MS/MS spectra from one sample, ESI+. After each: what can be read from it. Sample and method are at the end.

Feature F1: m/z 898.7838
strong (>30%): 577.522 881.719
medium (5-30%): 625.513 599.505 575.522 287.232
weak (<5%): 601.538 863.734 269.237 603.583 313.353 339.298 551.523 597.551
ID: The ion is C57H104NO6+. Class: Glycerolipids. Estimated probability 0.92. tR 1651 s.
Peaks:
- m/z 575.522 C34H71O6+
- m/z 577.522 C40H67NO+•
- m/z 599.505 C39H67O4+

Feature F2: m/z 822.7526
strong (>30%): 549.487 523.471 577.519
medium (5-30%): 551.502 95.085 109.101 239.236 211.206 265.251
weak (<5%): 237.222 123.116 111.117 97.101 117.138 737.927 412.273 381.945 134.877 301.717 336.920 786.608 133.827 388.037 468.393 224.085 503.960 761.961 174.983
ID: Level 3: TG 48:1 | C51H96O6 | [M+NH4]+. tR 1653 s.
Peaks:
- m/z 95.085 C7H11+
- m/z 109.101 C8H13+
- m/z 111.117 C8H15+
- m/z 123.116 C9H15+
- m/z 211.206 C14H27O+
- m/z 237.222 C16H29O+
- m/z 239.236 C16H31O+
- m/z 523.471 C33H63O4+
- m/z 549.487 C35H65O4+
- m/z 551.502 C35H67O4+
- m/z 577.519 C37H69O4+

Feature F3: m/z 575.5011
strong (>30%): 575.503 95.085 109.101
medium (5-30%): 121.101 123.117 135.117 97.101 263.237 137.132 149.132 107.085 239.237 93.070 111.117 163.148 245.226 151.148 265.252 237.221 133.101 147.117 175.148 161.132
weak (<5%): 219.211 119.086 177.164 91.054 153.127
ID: C37H67O4+; most likely C37H68O5 as [M+H-H2O]+. No structure assigned. Class: Glycerolipids. Estimated probability 0.95. tR 1656 s.
Peaks:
- m/z 91.054 C7H7+
- m/z 93.070 C7H9+
- m/z 95.085 C7H11+
- m/z 97.101 C7H13+
- m/z 107.085 C8H11+
- m/z 109.101 C8H13+
- m/z 111.117 C8H15+
- m/z 119.086 C9H11+
- m/z 121.101 C9H13+
- m/z 123.117 C9H15+
- m/z 133.101 C10H13+
- m/z 135.117 C10H15+
- m/z 137.132 C10H17+
- m/z 147.117 C11H15+
- m/z 149.132 C11H17+
- m/z 151.148 C11H19+
- m/z 153.127 C10H17O+
- m/z 161.132 C12H17+
- m/z 163.148 C12H19+
- m/z 175.148 C13H19+
- m/z 177.164 C13H21+
- m/z 219.211 C16H27+
- m/z 237.221 C16H29O+
- m/z 239.237 C16H31O+
- m/z 245.226 C18H29+
- m/z 263.237 C18H31O+
- m/z 265.252 C18H33O+
- m/z 575.503 C37H67O4+ (precursor)

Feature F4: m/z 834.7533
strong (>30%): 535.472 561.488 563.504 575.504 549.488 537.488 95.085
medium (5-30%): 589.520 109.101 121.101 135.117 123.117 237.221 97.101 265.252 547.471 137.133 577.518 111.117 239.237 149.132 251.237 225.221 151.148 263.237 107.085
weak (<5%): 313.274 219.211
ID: Lipid: TG 49:2 (C52H96O6, [M+NH4]+). tR 1640 s.
Peaks:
- m/z 95.085 C7H11+
- m/z 97.101 C7H13+
- m/z 107.085 C8H11+
- m/z 109.101 C8H13+
- m/z 111.117 C8H15+
- m/z 121.101 C9H13+
- m/z 123.117 C9H15+
- m/z 135.117 C10H15+
- m/z 137.133 C10H17+
- m/z 149.132 C11H17+
- m/z 151.148 C11H19+
- m/z 219.211 C16H27+
- m/z 225.221 C15H29O+
- m/z 237.221 C16H29O+
- m/z 239.237 C16H31O+
- m/z 251.237 C17H31O+
- m/z 263.237 C18H31O+
- m/z 265.252 C18H33O+
- m/z 313.274 C19H37O3+
- m/z 535.472 C34H63O4+
- m/z 537.488 C34H65O4+
- m/z 547.471 C35H63O4+
- m/z 549.488 C35H65O4+
- m/z 561.488 C36H65O4+
- m/z 563.504 C36H67O4+
- m/z 575.504 C37H67O4+
- m/z 577.518 C37H69O4+
- m/z 589.520 C38H69O4+

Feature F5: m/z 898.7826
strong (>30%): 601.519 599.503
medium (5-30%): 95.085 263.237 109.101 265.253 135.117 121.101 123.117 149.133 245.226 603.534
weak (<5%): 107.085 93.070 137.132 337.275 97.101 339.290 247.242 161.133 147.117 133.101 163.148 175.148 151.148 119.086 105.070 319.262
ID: triacylglycerol; TG 54:5; C57H100O6; [M+NH4]+. tR 1633 s.
Peaks:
- m/z 93.070 C7H9+
- m/z 95.085 C7H11+
- m/z 97.101 C7H13+
- m/z 107.085 C8H11+
- m/z 109.101 C8H13+
- m/z 121.101 C9H13+
- m/z 123.117 C9H15+
- m/z 135.117 C10H15+
- m/z 137.132 C10H17+
- m/z 149.133 C11H17+
- m/z 245.226 C18H29+
- m/z 263.237 C18H31O+
- m/z 265.253 C18H33O+
- m/z 337.275 C21H37O3+
- m/z 599.503 C39H67O4+
- m/z 601.519 C39H69O4+
- m/z 603.534 C39H71O4+

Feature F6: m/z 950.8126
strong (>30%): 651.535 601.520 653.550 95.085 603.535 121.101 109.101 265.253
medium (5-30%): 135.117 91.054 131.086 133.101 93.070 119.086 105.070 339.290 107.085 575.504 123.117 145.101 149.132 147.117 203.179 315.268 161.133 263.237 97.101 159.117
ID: Lipid: TG 58:7 (C61H104O6, [M+NH4]+). tR 1647 s.
Peaks:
- m/z 91.054 C7H7+
- m/z 93.070 C7H9+
- m/z 95.085 C7H11+
- m/z 97.101 C7H13+
- m/z 105.070 C8H9+
- m/z 107.085 C8H11+
- m/z 109.101 C8H13+
- m/z 119.086 C9H11+
- m/z 121.101 C9H13+
- m/z 123.117 C9H15+
- m/z 131.086 C10H11+
- m/z 133.101 C10H13+
- m/z 135.117 C10H15+
- m/z 145.101 C11H13+
- m/z 147.117 C11H15+
- m/z 149.132 C11H17+
- m/z 159.117 C12H15+
- m/z 161.133 C12H17+
- m/z 203.179 C15H23+
- m/z 263.237 C18H31O+
- m/z 265.253 C18H33O+
- m/z 315.268 C22H35O+
- m/z 339.290 C21H39O3+
- m/z 575.504 C37H67O4+
- m/z 601.520 C39H69O4+
- m/z 603.535 C39H71O4+
- m/z 651.535 C43H71O4+
- m/z 653.550 C43H73O4+

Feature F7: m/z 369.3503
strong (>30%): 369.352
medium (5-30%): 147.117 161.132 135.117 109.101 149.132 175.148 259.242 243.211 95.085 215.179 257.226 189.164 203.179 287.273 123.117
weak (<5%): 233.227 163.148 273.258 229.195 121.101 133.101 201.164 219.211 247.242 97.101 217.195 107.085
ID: The ion is C27H45+. Class: Steroids and steroid derivatives. Estimated probability 1.00. tR 1651 s.
Peaks:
- m/z 95.085 C7H11+
- m/z 97.101 C7H13+
- m/z 107.085 C8H11+
- m/z 109.101 C8H13+
- m/z 121.101 C9H13+
- m/z 123.117 C9H15+
- m/z 133.101 C10H13+
- m/z 135.117 C10H15+
- m/z 147.117 C11H15+
- m/z 149.132 C11H17+
- m/z 161.132 C12H17+
- m/z 163.148 C12H19+
- m/z 175.148 C13H19+ loss of C14H26
- m/z 189.164 C14H21+ loss of C13H24
- m/z 201.164 C15H21+ loss of C12H24
- m/z 203.179 C15H23+ loss of C12H22
- m/z 215.179 C16H23+ loss of C11H22
- m/z 217.195 C16H25+ loss of C11H20
- m/z 219.211 C16H27+ loss of C11H18
- m/z 229.195 C17H25+ loss of C10H20
- m/z 233.227 C17H29+ loss of C10H16
- m/z 243.211 C18H27+ loss of C9H18
- m/z 247.242 C18H31+ loss of C9H14
- m/z 257.226 C19H29+ loss of C8H16
- m/z 259.242 C19H31+ loss of C8H14
- m/z 273.258 C20H33+ loss of C7H12
- m/z 287.273 C21H35+ loss of C6H10
- m/z 369.352 C27H45+ (precursor)

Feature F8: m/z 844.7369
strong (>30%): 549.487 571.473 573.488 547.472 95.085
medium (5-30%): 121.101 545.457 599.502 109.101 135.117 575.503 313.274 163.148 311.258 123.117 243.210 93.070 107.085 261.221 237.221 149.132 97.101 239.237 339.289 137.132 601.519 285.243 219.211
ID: [M+NH4]+ of TG 50:4, C53H94O6 (rule-based lipid annotation). tR 1612 s.
Peaks:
- m/z 93.070 C7H9+
- m/z 95.085 C7H11+
- m/z 97.101 C7H13+
- m/z 107.085 C8H11+
- m/z 109.101 C8H13+
- m/z 121.101 C9H13+
- m/z 123.117 C9H15+
- m/z 135.117 C10H15+
- m/z 137.132 C10H17+
- m/z 149.132 C11H17+
- m/z 163.148 C12H19+
- m/z 219.211 C16H27+
- m/z 237.221 C16H29O+
- m/z 239.237 C16H31O+
- m/z 243.210 C18H27+
- m/z 261.221 C18H29O+
- m/z 285.243 C17H33O3+
- m/z 311.258 C19H35O3+
- m/z 313.274 C19H37O3+
- m/z 339.289 C21H39O3+
- m/z 545.457 C35H61O4+
- m/z 547.472 C35H63O4+
- m/z 549.487 C35H65O4+
- m/z 571.473 C37H63O4+
- m/z 573.488 C37H65O4+
- m/z 575.503 C37H67O4+
- m/z 599.502 C39H67O4+
- m/z 601.519 C39H69O4+

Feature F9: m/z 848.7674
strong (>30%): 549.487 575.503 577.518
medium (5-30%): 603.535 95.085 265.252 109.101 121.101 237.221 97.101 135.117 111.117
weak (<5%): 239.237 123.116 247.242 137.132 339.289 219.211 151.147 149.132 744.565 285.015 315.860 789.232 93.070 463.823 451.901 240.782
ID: Lipid: TG 50:2 (C53H98O6, [M+NH4]+). tR 1652 s.
Peaks:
- m/z 95.085 C7H11+
- m/z 97.101 C7H13+
- m/z 109.101 C8H13+
- m/z 111.117 C8H15+
- m/z 121.101 C9H13+
- m/z 123.116 C9H15+
- m/z 135.117 C10H15+
- m/z 137.132 C10H17+
- m/z 237.221 C16H29O+
- m/z 239.237 C16H31O+
- m/z 247.242 C18H31+
- m/z 265.252 C18H33O+
- m/z 549.487 C35H65O4+
- m/z 575.503 C37H67O4+
- m/z 577.518 C37H69O4+
- m/z 603.535 C39H71O4+

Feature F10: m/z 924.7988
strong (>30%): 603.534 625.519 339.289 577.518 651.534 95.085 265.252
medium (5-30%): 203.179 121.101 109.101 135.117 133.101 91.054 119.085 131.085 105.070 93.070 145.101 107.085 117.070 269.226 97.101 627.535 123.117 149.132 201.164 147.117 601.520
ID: Lipid: TG 56:6 (C59H102O6, [M+NH4]+). tR 1651 s.
Peaks:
- m/z 91.054 C7H7+
- m/z 93.070 C7H9+
- m/z 95.085 C7H11+
- m/z 97.101 C7H13+
- m/z 105.070 C8H9+
- m/z 107.085 C8H11+
- m/z 109.101 C8H13+
- m/z 117.070 C9H9+
- m/z 119.085 C9H11+
- m/z 121.101 C9H13+
- m/z 123.117 C9H15+
- m/z 131.085 C10H11+
- m/z 133.101 C10H13+
- m/z 135.117 C10H15+
- m/z 145.101 C11H13+
- m/z 147.117 C11H15+
- m/z 149.132 C11H17+
- m/z 201.164 C15H21+
- m/z 203.179 C15H23+
- m/z 265.252 C18H33O+
- m/z 269.226 C20H29+
- m/z 339.289 C21H39O3+
- m/z 577.518 C37H69O4+
- m/z 601.520 C39H69O4+
- m/z 603.534 C39H71O4+
- m/z 625.519 C41H69O4+
- m/z 627.535 C41H71O4+
- m/z 651.534 C43H71O4+

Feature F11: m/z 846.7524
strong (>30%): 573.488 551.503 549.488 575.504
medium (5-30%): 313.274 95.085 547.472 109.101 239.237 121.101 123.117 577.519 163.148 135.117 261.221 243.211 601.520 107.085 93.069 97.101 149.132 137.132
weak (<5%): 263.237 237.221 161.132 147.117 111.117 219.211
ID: triacylglycerol; TG 50:3; C53H96O6; [M+NH4]+. tR 1642 s.
Peaks:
- m/z 93.069 C7H9+
- m/z 95.085 C7H11+
- m/z 97.101 C7H13+
- m/z 107.085 C8H11+
- m/z 109.101 C8H13+
- m/z 121.101 C9H13+
- m/z 123.117 C9H15+
- m/z 135.117 C10H15+
- m/z 137.132 C10H17+
- m/z 147.117 C11H15+
- m/z 149.132 C11H17+
- m/z 161.132 C12H17+
- m/z 163.148 C12H19+
- m/z 237.221 C16H29O+
- m/z 239.237 C16H31O+
- m/z 243.211 C18H27+
- m/z 261.221 C18H29O+
- m/z 263.237 C18H31O+
- m/z 313.274 C19H37O3+
- m/z 547.472 C35H63O4+
- m/z 549.488 C35H65O4+
- m/z 551.503 C35H67O4+
- m/z 573.488 C37H65O4+
- m/z 575.504 C37H67O4+
- m/z 577.519 C37H69O4+
- m/z 601.520 C39H69O4+

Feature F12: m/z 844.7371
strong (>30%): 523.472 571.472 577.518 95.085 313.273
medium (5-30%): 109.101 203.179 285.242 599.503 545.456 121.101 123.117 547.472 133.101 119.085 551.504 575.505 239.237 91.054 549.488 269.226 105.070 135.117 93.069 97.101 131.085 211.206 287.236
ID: Lipid: TG 50:4 (C53H94O6, [M+NH4]+). tR 1622 s.
Peaks:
- m/z 91.054 C7H7+
- m/z 93.069 C7H9+
- m/z 95.085 C7H11+
- m/z 97.101 C7H13+
- m/z 105.070 C8H9+
- m/z 109.101 C8H13+
- m/z 119.085 C9H11+
- m/z 121.101 C9H13+
- m/z 123.117 C9H15+
- m/z 131.085 C10H11+
- m/z 133.101 C10H13+
- m/z 135.117 C10H15+
- m/z 203.179 C15H23+
- m/z 211.206 C14H27O+
- m/z 239.237 C16H31O+
- m/z 269.226 C20H29+
- m/z 285.242 C17H33O3+
- m/z 287.236 C20H31O+
- m/z 313.273 C19H37O3+
- m/z 523.472 C33H63O4+
- m/z 545.456 C35H61O4+
- m/z 547.472 C35H63O4+
- m/z 549.488 C35H65O4+
- m/z 551.504 C35H67O4+
- m/z 571.472 C37H63O4+
- m/z 575.505 C37H67O4+
- m/z 577.518 C37H69O4+
- m/z 599.503 C39H67O4+

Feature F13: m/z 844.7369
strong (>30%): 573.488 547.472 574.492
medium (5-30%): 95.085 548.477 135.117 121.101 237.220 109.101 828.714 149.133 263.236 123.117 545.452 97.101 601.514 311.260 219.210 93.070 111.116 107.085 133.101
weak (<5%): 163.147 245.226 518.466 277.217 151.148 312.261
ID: Lipid: TG 50:4 (C53H94O6, [M+NH4]+). tR 1595 s.
Peaks:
- m/z 93.070 C7H9+
- m/z 95.085 C7H11+
- m/z 97.101 C7H13+
- m/z 107.085 C8H11+
- m/z 109.101 C8H13+
- m/z 111.116 C8H15+
- m/z 121.101 C9H13+
- m/z 123.117 C9H15+
- m/z 133.101 C10H13+
- m/z 135.117 C10H15+
- m/z 149.133 C11H17+
- m/z 163.147 C12H19+
- m/z 219.210 C16H27+
- m/z 237.220 C16H29O+
- m/z 245.226 C18H29+
- m/z 263.236 C18H31O+
- m/z 547.472 C35H63O4+
- m/z 573.488 C37H65O4+

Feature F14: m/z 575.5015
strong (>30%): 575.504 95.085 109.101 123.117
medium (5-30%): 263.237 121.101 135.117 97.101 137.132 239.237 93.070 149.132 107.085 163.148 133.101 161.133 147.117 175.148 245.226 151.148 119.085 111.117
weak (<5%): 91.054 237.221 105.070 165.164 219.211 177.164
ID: The ion is C37H67O4+. Class: Glycerolipids. Estimated probability 0.99. tR 1632 s.
Peaks:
- m/z 91.054 C7H7+
- m/z 93.070 C7H9+
- m/z 95.085 C7H11+
- m/z 97.101 C7H13+
- m/z 105.070 C8H9+
- m/z 107.085 C8H11+
- m/z 109.101 C8H13+
- m/z 111.117 C8H15+
- m/z 119.085 C9H11+
- m/z 121.101 C9H13+
- m/z 123.117 C9H15+
- m/z 133.101 C10H13+
- m/z 135.117 C10H15+
- m/z 137.132 C10H17+
- m/z 147.117 C11H15+
- m/z 149.132 C11H17+
- m/z 151.148 C11H19+
- m/z 161.133 C12H17+
- m/z 163.148 C12H19+
- m/z 165.164 C12H21+
- m/z 175.148 C13H19+
- m/z 177.164 C13H21+
- m/z 219.211 C16H27+
- m/z 237.221 C16H29O+
- m/z 239.237 C16H31O+
- m/z 245.226 C18H29+
- m/z 263.237 C18H31O+
- m/z 575.504 C37H67O4+ (precursor)

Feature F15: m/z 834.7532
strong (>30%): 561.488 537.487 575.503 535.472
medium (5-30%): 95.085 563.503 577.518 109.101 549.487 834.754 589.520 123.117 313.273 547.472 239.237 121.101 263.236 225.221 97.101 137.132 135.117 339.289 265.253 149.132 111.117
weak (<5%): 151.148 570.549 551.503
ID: [M+NH4]+ of TG 49:2, C52H96O6 (rule-based lipid annotation). tR 1649 s.
Peaks:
- m/z 95.085 C7H11+
- m/z 97.101 C7H13+
- m/z 109.101 C8H13+
- m/z 111.117 C8H15+
- m/z 121.101 C9H13+
- m/z 123.117 C9H15+
- m/z 135.117 C10H15+
- m/z 137.132 C10H17+
- m/z 149.132 C11H17+
- m/z 151.148 C11H19+
- m/z 225.221 C15H29O+
- m/z 239.237 C16H31O+
- m/z 263.236 C18H31O+
- m/z 265.253 C18H33O+
- m/z 313.273 C19H37O3+
- m/z 339.289 C21H39O3+
- m/z 535.472 C34H63O4+
- m/z 537.487 C34H65O4+
- m/z 547.472 C35H63O4+
- m/z 549.487 C35H65O4+
- m/z 551.503 C35H67O4+
- m/z 561.488 C36H65O4+
- m/z 563.503 C36H67O4+
- m/z 575.503 C37H67O4+
- m/z 577.518 C37H69O4+
- m/z 589.520 C38H69O4+
- m/z 834.754 C52H100NO6+ (precursor)

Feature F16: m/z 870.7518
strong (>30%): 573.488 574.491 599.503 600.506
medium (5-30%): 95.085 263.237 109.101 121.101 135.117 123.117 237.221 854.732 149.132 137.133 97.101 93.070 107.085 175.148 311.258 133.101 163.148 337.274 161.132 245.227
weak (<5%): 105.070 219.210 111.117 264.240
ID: Lipid: TG 52:5 (C55H96O6, [M+NH4]+). tR 1599 s.
Peaks:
- m/z 93.070 C7H9+
- m/z 95.085 C7H11+
- m/z 97.101 C7H13+
- m/z 105.070 C8H9+
- m/z 107.085 C8H11+
- m/z 109.101 C8H13+
- m/z 111.117 C8H15+
- m/z 121.101 C9H13+
- m/z 123.117 C9H15+
- m/z 133.101 C10H13+
- m/z 135.117 C10H15+
- m/z 137.133 C10H17+
- m/z 149.132 C11H17+
- m/z 161.132 C12H17+
- m/z 163.148 C12H19+
- m/z 175.148 C13H19+
- m/z 219.210 C16H27+
- m/z 237.221 C16H29O+
- m/z 245.227 C18H29+
- m/z 263.237 C18H31O+
- m/z 311.258 C19H35O3+
- m/z 337.274 C21H37O3+
- m/z 573.488 C37H65O4+
- m/z 599.503 C39H67O4+
- m/z 854.732 C55H98O6+•

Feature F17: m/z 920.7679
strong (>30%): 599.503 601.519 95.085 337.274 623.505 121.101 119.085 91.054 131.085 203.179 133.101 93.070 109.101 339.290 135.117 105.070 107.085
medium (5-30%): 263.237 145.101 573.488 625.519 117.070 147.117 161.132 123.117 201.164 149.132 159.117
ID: [M+NH4]+ of TG 56:8, C59H98O6 (rule-based lipid annotation). tR 1601 s.
Peaks:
- m/z 91.054 C7H7+
- m/z 93.070 C7H9+
- m/z 95.085 C7H11+
- m/z 105.070 C8H9+
- m/z 107.085 C8H11+
- m/z 109.101 C8H13+
- m/z 117.070 C9H9+
- m/z 119.085 C9H11+
- m/z 121.101 C9H13+
- m/z 123.117 C9H15+
- m/z 131.085 C10H11+
- m/z 133.101 C10H13+
- m/z 135.117 C10H15+
- m/z 145.101 C11H13+
- m/z 147.117 C11H15+
- m/z 149.132 C11H17+
- m/z 159.117 C12H15+
- m/z 161.132 C12H17+
- m/z 201.164 C15H21+
- m/z 203.179 C15H23+
- m/z 263.237 C18H31O+
- m/z 337.274 C21H37O3+
- m/z 339.290 C21H39O3+
- m/z 573.488 C37H65O4+
- m/z 599.503 C39H67O4+
- m/z 601.519 C39H69O4+
- m/z 623.505 C41H67O4+
- m/z 625.519 C41H69O4+

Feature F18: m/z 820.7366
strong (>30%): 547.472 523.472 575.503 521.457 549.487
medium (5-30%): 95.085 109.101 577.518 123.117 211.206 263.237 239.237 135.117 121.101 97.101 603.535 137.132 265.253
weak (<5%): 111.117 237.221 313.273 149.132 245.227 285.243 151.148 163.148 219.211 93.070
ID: Lipid: TG 48:2 (C51H94O6, [M+NH4]+). Sum composition; the individual chains are not resolved. tR 1629 s.
Peaks:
- m/z 95.085 C7H11+
- m/z 97.101 C7H13+
- m/z 109.101 C8H13+
- m/z 111.117 C8H15+
- m/z 121.101 C9H13+
- m/z 123.117 C9H15+
- m/z 135.117 C10H15+
- m/z 137.132 C10H17+
- m/z 211.206 C14H27O+
- m/z 237.221 C16H29O+
- m/z 239.237 C16H31O+
- m/z 263.237 C18H31O+
- m/z 265.253 C18H33O+
- m/z 521.457 C33H61O4+
- m/z 523.472 C33H63O4+
- m/z 547.472 C35H63O4+
- m/z 549.487 C35H65O4+
- m/z 575.503 C37H67O4+
- m/z 577.518 C37H69O4+
- m/z 603.535 C39H71O4+

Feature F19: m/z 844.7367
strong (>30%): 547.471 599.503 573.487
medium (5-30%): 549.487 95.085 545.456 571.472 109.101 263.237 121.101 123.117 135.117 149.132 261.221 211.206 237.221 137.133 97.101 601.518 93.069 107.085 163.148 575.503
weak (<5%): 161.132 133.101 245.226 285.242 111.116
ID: Level 3: TG 50:4 | C53H94O6 | [M+NH4]+. tR 1603 s.
Peaks:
- m/z 93.069 C7H9+
- m/z 95.085 C7H11+
- m/z 97.101 C7H13+
- m/z 107.085 C8H11+
- m/z 109.101 C8H13+
- m/z 121.101 C9H13+
- m/z 123.117 C9H15+
- m/z 133.101 C10H13+
- m/z 135.117 C10H15+
- m/z 137.133 C10H17+
- m/z 149.132 C11H17+
- m/z 161.132 C12H17+
- m/z 163.148 C12H19+
- m/z 211.206 C14H27O+
- m/z 237.221 C16H29O+
- m/z 245.226 C18H29+
- m/z 261.221 C18H29O+
- m/z 263.237 C18H31O+
- m/z 545.456 C35H61O4+
- m/z 547.471 C35H63O4+
- m/z 549.487 C35H65O4+
- m/z 571.472 C37H63O4+
- m/z 573.487 C37H65O4+
- m/z 575.503 C37H67O4+
- m/z 599.503 C39H67O4+
- m/z 601.518 C39H69O4+

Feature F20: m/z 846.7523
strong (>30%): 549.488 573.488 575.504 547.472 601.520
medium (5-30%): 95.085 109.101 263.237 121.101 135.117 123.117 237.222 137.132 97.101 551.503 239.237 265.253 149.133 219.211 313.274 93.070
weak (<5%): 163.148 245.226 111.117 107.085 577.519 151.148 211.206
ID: Lipid: TG 50:3 (C53H96O6, [M+NH4]+). tR 1634 s.
Peaks:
- m/z 93.070 C7H9+
- m/z 95.085 C7H11+
- m/z 97.101 C7H13+
- m/z 107.085 C8H11+
- m/z 109.101 C8H13+
- m/z 111.117 C8H15+
- m/z 121.101 C9H13+
- m/z 123.117 C9H15+
- m/z 135.117 C10H15+
- m/z 137.132 C10H17+
- m/z 149.133 C11H17+
- m/z 163.148 C12H19+
- m/z 219.211 C16H27+
- m/z 237.222 C16H29O+
- m/z 239.237 C16H31O+
- m/z 245.226 C18H29+
- m/z 263.237 C18H31O+
- m/z 265.253 C18H33O+
- m/z 313.274 C19H37O3+
- m/z 547.472 C35H63O4+
- m/z 549.488 C35H65O4+
- m/z 551.503 C35H67O4+
- m/z 573.488 C37H65O4+
- m/z 575.504 C37H67O4+
- m/z 577.519 C37H69O4+
- m/z 601.520 C39H69O4+

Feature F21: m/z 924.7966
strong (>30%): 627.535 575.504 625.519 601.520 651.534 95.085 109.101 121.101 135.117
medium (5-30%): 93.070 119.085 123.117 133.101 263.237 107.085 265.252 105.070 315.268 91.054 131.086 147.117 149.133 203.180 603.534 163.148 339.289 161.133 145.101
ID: [M+NH4]+ of TG 56:6, C59H102O6 (rule-based lipid annotation). tR 1643 s.
Peaks:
- m/z 91.054 C7H7+
- m/z 93.070 C7H9+
- m/z 95.085 C7H11+
- m/z 105.070 C8H9+
- m/z 107.085 C8H11+
- m/z 109.101 C8H13+
- m/z 119.085 C9H11+
- m/z 121.101 C9H13+
- m/z 123.117 C9H15+
- m/z 131.086 C10H11+
- m/z 133.101 C10H13+
- m/z 135.117 C10H15+
- m/z 145.101 C11H13+
- m/z 147.117 C11H15+
- m/z 149.133 C11H17+
- m/z 161.133 C12H17+
- m/z 163.148 C12H19+
- m/z 203.180 C15H23+
- m/z 263.237 C18H31O+
- m/z 265.252 C18H33O+
- m/z 315.268 C22H35O+
- m/z 339.289 C21H39O3+
- m/z 575.504 C37H67O4+
- m/z 601.520 C39H69O4+
- m/z 603.534 C39H71O4+
- m/z 625.519 C41H69O4+
- m/z 627.535 C41H71O4+
- m/z 651.534 C43H71O4+

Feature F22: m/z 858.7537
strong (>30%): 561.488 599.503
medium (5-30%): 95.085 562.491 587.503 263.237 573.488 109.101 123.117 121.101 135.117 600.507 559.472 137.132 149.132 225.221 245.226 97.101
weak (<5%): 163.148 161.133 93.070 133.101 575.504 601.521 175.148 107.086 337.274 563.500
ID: Lipid: TG 51:4 (C54H96O6, [M+NH4]+). tR 1615 s.
Peaks:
- m/z 93.070 C7H9+
- m/z 95.085 C7H11+
- m/z 97.101 C7H13+
- m/z 109.101 C8H13+
- m/z 121.101 C9H13+
- m/z 123.117 C9H15+
- m/z 133.101 C10H13+
- m/z 135.117 C10H15+
- m/z 137.132 C10H17+
- m/z 149.132 C11H17+
- m/z 161.133 C12H17+
- m/z 163.148 C12H19+
- m/z 225.221 C15H29O+
- m/z 245.226 C18H29+
- m/z 263.237 C18H31O+
- m/z 559.472 C36H63O4+
- m/z 561.488 C36H65O4+
- m/z 573.488 C37H65O4+
- m/z 587.503 C38H67O4+
- m/z 599.503 C39H67O4+

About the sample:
Instrument: LTQ Velos ETD
Sample: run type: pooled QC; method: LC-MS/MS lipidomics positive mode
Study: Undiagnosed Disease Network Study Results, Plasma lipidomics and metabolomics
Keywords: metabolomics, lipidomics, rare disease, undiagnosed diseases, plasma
